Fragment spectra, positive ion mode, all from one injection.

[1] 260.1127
57.0704 (33) C4H9+
69.0702 (14) C5H9+
84.0445 (25) C4H6NO+
85.0651 (21) C5H9O+
86.0966 (100) C5H12N+
100.0394 (15) C4H6NO2+
101.0235 (10) C4H5O3+
102.0550 (26) C4H8NO2+
128.0344 (10) C5H6NO3+
130.0500 (99) C5H8NO3+
132.1020 (6) C6H14NO2+
146.1176 (12) C7H16NO2+
148.0603 (13) C5H10NO4+
168.1024 (18) C9H14NO2+ (loss of C2H4O4)
196.0972 (25) C10H14NO3+ (loss of CH2O2 + H2O)
196.1339 (8)
197.0121 (11)
214.1077 (28) C10H16NO4+ (loss of CH2O2)
214.1436 (11)
219.1001 (16)
242.1031 (8) C11H16NO5+ (loss of H2O)
Assignment: C11H18NO6+; most likely C11H17NO6 as [M+H]+. No structure assigned. Likely class: Carboxylic acids and derivatives. Estimated probability 0.94. tR 2.2 min.
Ranked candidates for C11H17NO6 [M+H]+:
CC(C)CC(NC(=O)C(=O)CCC(=O)O)C(=O)O (in silico) 7%
CCC(C)C(NC(=O)C(=O)CCC(=O)O)C(=O)O (in silico) 4%
something else 89%

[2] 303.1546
57.0703 (28) C4H9+
60.0449 (31) C2H6NO+
72.0811 (56) C4H10N+
74.0604 (36) C3H8NO+
85.0650 (7) C5H9O+
86.0966 (24) C5H12N+
88.0396 (9) C3H6NO2+
90.0551 (39) C3H8NO2+
105.0702 (9) C8H9+
106.0500 (100) C3H8NO3+
128.0706 (16) C6H10NO2+
132.1023 (6) C6H14NO2+
158.1180 (8) C8H16NO2+
170.1177 (34) C9H16NO2+
186.1130 (9) C9H16NO3+
243.1127 (9)
257.1280 (11)
258.1129 (14)
285.1216 (32) C13H19NO6+•
Assignment: C13H23N2O6+; most likely C13H22N2O6 as [M+H]+. No structure assigned. Likely class: Carboxylic acids and derivatives. Estimated probability 0.99. tR 2.3 min.

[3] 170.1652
55.0547 (23) C4H7+
56.9653 (3)
57.0453 (10) C2H5N2+
67.0545 (1) C5H7+
69.0702 (7) C5H9+
72.0447 (6)
72.0811 (8) C4H10N+ (loss of C5H10N2)
74.0716 (30)
81.0701 (3) C6H9+ (loss of C3H11N3)
83.0857 (4) C6H11+ (loss of C3H9N3)
88.9527 (20)
89.0711 (10)
93.0700 (1) C7H9+ (loss of C2H11N3)
95.0853 (2) C7H11+ (loss of C2H9N3)
97.0649 (2)
97.1015 (8) C7H13+ (loss of C2H7N3)
100.1122 (3) C6H14N+ (loss of C3H6N2)
106.9632 (5)
107.0857 (2)
109.0650 (1)
111.0438 (1)
123.0807 (1)
124.9740 (2)
128.9508 (4)
146.9614 (3)
146.9817 (1)
147.9452 (3)
170.1653 (100) C9H20N3+ (precursor)
Assignment: C9H20N3+; most likely C9H19N3 as [M+H]+. No structure assigned. Estimated probability 0.93. tR 2.4 min.

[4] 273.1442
71.0494 (8) C4H7O+
72.0811 (96) C4H10N+
76.0396 (25) C2H6NO2+
85.0398 (9) C3H5N2O+
86.0965 (13) C5H12N+
132.1022 (6) C6H14NO2+
142.1229 (4) C8H16NO+
170.1176 (100) C9H16NO2+
171.1211 (5)
198.1125 (5) C10H16NO3+ (loss of C2H5NO2)
Assignment: C12H21N2O5+; most likely C12H20N2O5 as [M+H]+. No structure assigned. Estimated probability 0.99. tR 2.4 min.

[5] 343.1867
70.0654 (96) C4H8N+
72.0810 (14) C4H10N+
73.0650 (11) C4H9O+
83.0494 (16) C5H7O+
86.0965 (35) C5H12N+
95.0858 (5) C7H11+
116.0706 (100) C5H10NO2+
121.0648 (5) C8H9O+
133.0607 (9) C4H9N2O3+
138.0915 (5) C8H12NO+
152.1074 (5) C9H14NO+
166.0865 (6) C9H12NO2+
180.1019 (16) C10H14NO2+
182.1175 (6) C10H16NO2+
184.0969 (12) C9H14NO3+
194.0811 (6) C10H12NO3+
198.1125 (28) C10H16NO3+
200.1286 (15) C10H18NO3+
208.0973 (13) C11H14NO3+
211.1444 (7) C11H19N2O2+
212.0918 (8) C10H14NO4+
226.1078 (16) C11H16NO4+
Assignment: C16H27N2O6+; most likely C16H26N2O6 as [M+H]+. No structure assigned. Likely class: Carboxylic acids and derivatives. Estimated probability 0.99. tR 2.4 min.

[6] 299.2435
70.0655 (7) C4H8N+
72.0811 (4) C4H10N+
79.0543 (2) C6H7+
81.0699 (4) C6H9+
86.0965 (9) C5H12N+
89.0599 (3)
95.0854 (4) C7H11+
102.0913 (5) C5H12NO+
107.0857 (2) C8H11+
116.0706 (19) C5H10NO2+
123.1169 (3) C9H15+
128.0709 (2) C6H10NO2+
133.0648 (2) C9H9O+
140.1433 (2) C9H18N+
152.1436 (18) C10H18N+
153.1274 (7) C10H17O+
156.1020 (2) C8H14NO2+
170.1542 (15) C10H20NO+
184.1447 (4) C9H18N3O+
193.1393 (3)
195.1492 (5) C11H19N2O+
212.1761 (26) C11H22N3O+ (loss of C4H9NO)
222.1857 (8) C14H24NO+ (loss of CH7N3O)
239.2111 (12) C14H27N2O+ (loss of CH4N2O)
240.1955 (19) C14H26NO2+ (loss of CH5N3)
265.1907 (6)
282.2174 (14) C15H28N3O2+ (loss of NH3)
299.2437 (100) C15H31N4O2+ (precursor)
Assignment: C15H31N4O2+; most likely C15H30N4O2 as [M+H]+. No structure assigned. Estimated probability 0.92. tR 2.5 min.

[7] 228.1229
57.0704 (52) C4H9+
70.0655 (45) C4H8N+
85.0649 (19) C5H9O+
116.0707 (100) C5H10NO2+
210.1851 (6)
Assignment: C11H18NO4+; most likely C11H17NO4 as [M+H]+. No structure assigned. Likely class: Carboxylic acids and derivatives. Estimated probability 0.99. tR 2.6 min.

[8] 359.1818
71.0494 (5) C4H7O+
72.0811 (6) C4H10N+
84.0445 (24) C4H6NO+
86.0965 (51) C5H12N+
102.0550 (39) C4H8NO2+
130.0500 (39) C5H8NO3+
148.0605 (100) C5H10NO4+
184.1334 (45) C10H18NO2+
Assignment: C16H27N2O7+; most likely C16H26N2O7 as [M+H]+. No structure assigned. Estimated probability 0.97. tR 2.6 min.

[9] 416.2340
105.0700 (21) C8H9+
122.0966 (6) C8H12N+
148.0758 (12) C9H10NO+
252.1384 (100) C17H18NO+
253.1417 (9)
269.1647 (20) C17H21N2O+
399.2071 (11) C26H27N2O2+ (loss of NH3)
Assignment: C26H30N3O2+; most likely C26H29N3O2 as [M+H]+. No structure assigned. Likely class: Benzene and substituted derivatives. Estimated probability 0.93. tR 2.8 min.
Ranked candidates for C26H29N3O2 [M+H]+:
Molleurea A, O=C(NCCc1ccccc1)NCCc1ccccc1C(=O)NCCc1ccccc1 46%
NCCc1ccccc1C(=O)NCCc1ccccc1C(=O)NCCc1ccccc1 (in silico) 3%
NCc1ccccc1CC(=O)NCCc1ccccc1C(=O)NCCc1ccccc1 (in silico) 3%
something else 48%

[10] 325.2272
84.0810 (14) C5H10N+
86.0966 (100) C5H12N+
91.0543 (59) C7H7+ benzyl/tropylium
233.1651 (35) C14H21N2O+ (loss of C7H8)
325.2275 (36) C21H29N2O+ (precursor)
Assignment: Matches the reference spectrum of Denatonium. Formula C21H29N2O, ion [M]+, structure CC[N+](CC)(CC(=O)Nc1c(C)cccc1C)Cc1ccccc1. tR 2.8 min.

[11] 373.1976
57.0704 (15) C4H9+
70.0655 (7) C4H8N+
84.0446 (25) C4H6NO+
85.0651 (4) C5H9O+
86.0966 (73) C5H12N+
102.0551 (39) C4H8NO2+
130.0500 (39) C5H8NO3+
148.0606 (100) C5H10NO4+
182.1181 (4) C10H16NO2+
198.1490 (36) C11H20NO2+
210.1124 (4) C11H16NO3+
Assignment: C17H29N2O7+; most likely C17H28N2O7 as [M+H]+. No structure assigned. Estimated probability 0.98. tR 2.9 min.

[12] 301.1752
57.0704 (24) C4H9+
69.0703 (4) C5H9+
76.0396 (12) C2H6NO2+
81.0702 (7) C6H9+
85.0650 (8) C5H9O+
86.0602 (14) C4H8NO+
86.0966 (100) C5H12N+
102.0915 (8) C5H12NO+
123.1169 (24) C9H15+
168.1387 (6) C10H18NO+
198.1491 (62) C11H20NO2+
Assignment: C14H25N2O5+; most likely C14H24N2O5 as [M+H]+. No structure assigned. Likely class: Carboxylic acids and derivatives. Estimated probability 0.94. tR 3.0 min.

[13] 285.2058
57.0704 (25) C4H9+
67.0547 (36) C5H7+
69.0703 (19) C5H9+
79.0545 (24) C6H7+
81.0700 (76) C6H9+
83.0857 (29) C6H11+
85.0650 (32)
87.0443 (30)
93.0698 (33) C7H9+
95.0855 (80) C7H11+
97.1015 (22) C7H13+
105.0699 (25) C8H9+
107.0856 (48) C8H11+
109.1012 (56) C8H13+
119.0855 (32) C9H11+
121.1012 (75) C9H13+
123.1174 (28) C9H15+
133.1014 (21) C10H13+
135.1171 (20) C10H15+
137.0598 (100) C8H9O2+
137.0964 (25) C9H13O+
147.1167 (21) C11H15+
161.1324 (25)
203.1798 (51) C15H23+ (loss of CH6O4)
239.2012 (19)
249.1486 (37)
267.1590 (41)
267.1950 (20) C16H27O3+ (loss of H2O)
Assignment: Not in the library, but it fragments like Nephrosteranic acid (CCCCCCCCCCCC1OC(=O)C(C)C1C(=O)O) offset by -14.0157 = -CH2. Formula C16H28O4, [M+H]+. The link is tentative. tR 3.0 min.

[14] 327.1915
70.0655 (21) C4H8N+
86.0966 (19) C5H12N+
116.0707 (100) C5H10NO2+
184.1334 (11) C10H18NO2+
Assignment: C16H27N2O5+; most likely C16H26N2O5 as [M+H]+. No structure assigned. Likely class: Carboxylic acids and derivatives. Estimated probability 1.00. tR 3.0 min.

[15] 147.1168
55.0547 (5) C4H7+ (loss of C7H8)
64.9277 (4)
67.0546 (3) C5H7+ (loss of C6H8)
69.0339 (3)
91.0542 (17) C7H7+ (loss of C4H8)
105.0700 (59) C8H9+ (loss of C3H6)
106.0733 (3)
119.0857 (69) C9H11+ (loss of C2H4)
120.0890 (4)
123.9645 (19)
124.0151 (23)
142.0258 (3)
145.1013 (4)
147.1170 (100) C11H15+ (precursor)
Assignment: The ion is C11H15+. Estimated probability 1.00. tR 3.1 min.

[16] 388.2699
67.0548 (31) C5H7+
69.0706 (35) C5H9+
71.0496 (17) C4H7O+
71.0861 (17) C5H11+
79.0547 (35) C6H7+
81.0701 (100) C6H9+
93.0699 (54) C7H9+
95.0495 (15) C6H7O+
95.0857 (60) C7H11+
97.0651 (16) C6H9O+
99.0444 (48) C5H7O2+
105.0702 (48) C8H9+
107.0494 (17) C7H7O+
107.0857 (30) C8H11+
109.0651 (30) C7H9O+
109.1015 (29) C8H13+
111.0443 (15) C6H7O2+
117.0700 (17) C9H9+
119.0856 (26) C9H11+
121.0652 (29) C8H9O+
121.1017 (28) C9H13+
129.0552 (16) C6H9O3+
131.0859 (15) C10H11+
135.0807 (24) C9H11O+
137.0593 (24) C8H9O2+
167.0709 (39) C9H11O3+
183.1192 (29)
317.2126 (18) C20H29O3+ (loss of H9NO3)
Assignment: C20H38NO6+; most likely C20H34O6 as [M+NH4]+. No structure assigned. Estimated probability 0.90. tR 3.1 min.

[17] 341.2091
57.0704 (11) C4H9+
70.0655 (100) C4H8N+
81.0703 (8) C6H9+
85.0649 (15) C5H9O+
86.0969 (5) C5H12N+
93.0701 (8) C7H9+
95.0859 (8) C7H11+
105.0701 (6) C8H9+
137.0966 (5) C9H13O+
182.1177 (67) C10H16NO2+
210.1127 (31) C11H16NO3+
341.2130 (7)
Assignment: C17H29N2O5+; most likely C17H28N2O5 as [M+H]+. No structure assigned. Estimated probability 0.94. tR 3.2 min.

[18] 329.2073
69.0704 (6) C5H9+
71.0495 (5) C4H7O+
72.0811 (67) C4H10N+
81.0703 (4) C6H9+
86.0966 (100) C5H12N+
118.0864 (35) C5H12NO2+
132.1021 (54) C6H14NO2+
170.1179 (20) C9H16NO2+
184.1333 (14) C10H18NO2+
Assignment: C16H29N2O5+; most likely C16H28N2O5 as [M+H]+. No structure assigned. Estimated probability 0.94. tR 3.2 min.

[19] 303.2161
57.0704 (93) C4H9+
67.0546 (42) C5H7+
69.0702 (22) C5H9+
71.0495 (34) C4H7O+
81.0701 (64) C6H9+
83.0858 (38) C6H11+
85.1014 (30) C6H13+
87.0443 (42) C4H7O2+
91.0544 (21) C7H7+
93.0700 (32) C7H9+
95.0856 (100) C7H11+
97.1012 (22) C7H13+
107.0856 (24) C8H11+
109.1013 (61) C8H13+
113.0960 (41) C7H13O+
115.0391 (32) C5H7O3+
119.0854 (40) C9H11+
121.1014 (22) C9H13+
123.1169 (27) C9H15+
127.1120 (57) C8H15O+
133.1014 (29) C10H13+
141.0548 (55) C7H9O3+
191.0096 (29)
203.1798 (64) C15H23+
221.1906 (39) C15H25O+ (loss of CH6O4)
239.2008 (76) C15H27O2+ (loss of CH2O2 + H2O)
249.1847 (23) C16H25O2+ (loss of 3 H2O)
267.1952 (71) C16H27O3+ (loss of 2 H2O)
Assignment: The ion is C16H31O5+. Estimated probability 0.91. tR 3.2 min.

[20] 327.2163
59.0609 (32)
67.0546 (37) C5H7+
69.0702 (42) C5H9+
79.0545 (21) C6H7+
81.0337 (46) C5H5O+
81.0700 (53) C6H9+
83.0493 (19) C5H7O+
91.0545 (14) C7H7+
93.0701 (23) C7H9+
95.0492 (42) C6H7O+
95.0856 (24) C7H11+
97.0651 (14) C6H9O+
105.0701 (21) C8H9+
107.0856 (18) C8H11+
109.0647 (26) C7H9O+
109.1012 (17) C8H13+
117.0702 (7) C9H9+
119.0855 (21) C9H11+
121.0652 (13)
121.1014 (12) C9H13+
131.0859 (12) C10H11+
133.1014 (26) C10H13+
135.1171 (14) C10H15+
139.0757 (7) C8H11O2+
151.1120 (100) C10H15O+
273.1847 (14)
291.1949 (22) C18H27O3+ (loss of 2 H2O)
309.2052 (36) C18H29O4+ (loss of H2O)
Assignment: Level 3: related to FA 18:3;O, with +O2 (+31.9898 Da). Likely C18H30O5, observed as [M+H]+. Most simply two more oxygens, position undetermined. The formula is firmer than the structure. tR 3.4 min.

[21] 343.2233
57.0704 (12) C4H9+
69.0703 (5) C5H9+
72.0811 (51) C4H10N+
86.0965 (100) C5H12N+
118.0863 (27) C5H12NO2+
132.1020 (50) C6H14NO2+
184.1333 (15) C10H18NO2+
198.1493 (9) C11H20NO2+
240.2325 (11) C15H30NO+
Assignment: C17H31N2O5+; most likely C17H30N2O5 as [M+H]+. No structure assigned. Estimated probability 0.98. tR 3.5 min.

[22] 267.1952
67.0546 (66) C5H7+
69.0702 (43) C5H9+
79.0546 (24) C6H7+
81.0701 (73) C6H9+
83.0857 (27) C6H11+
85.1013 (62) C6H13+
91.0542 (35) C7H7+
93.0700 (71) C7H9+
95.0856 (69) C7H11+
105.0700 (29) C8H9+
107.0857 (31) C8H11+
109.1013 (57) C8H13+
113.0963 (100) C7H13O+
119.0857 (64) C9H11+
121.1013 (34) C9H13+
123.1168 (24) C9H15+
125.0963 (27)
133.1013 (73) C10H13+
137.0959 (31) C9H13O+
147.1170 (29) C11H15+
151.1121 (50) C10H15O+
165.1283 (27) C11H17O+
203.1796 (55)
220.1701 (24)
221.1906 (87)
231.1748 (25) C16H23O+ (loss of 2 H2O)
249.1852 (89) C16H25O2+ (loss of H2O)
267.1958 (62) C16H27O3+ (precursor)
Assignment: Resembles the [M+H-H2O]+ spectrum of FA 18:1;O2 (m/z 297.2424); the precursor differs by -C2H6. That gives C16H27O3+. The formula is firmer than the structure. tR 3.5 min.

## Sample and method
Source given for the study: environmental samples
Acquired on: Q Exactive
Preparation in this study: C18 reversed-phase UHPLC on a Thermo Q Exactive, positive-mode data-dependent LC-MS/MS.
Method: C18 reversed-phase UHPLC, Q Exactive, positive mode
Project: EMP 500 Metabolomics
Repository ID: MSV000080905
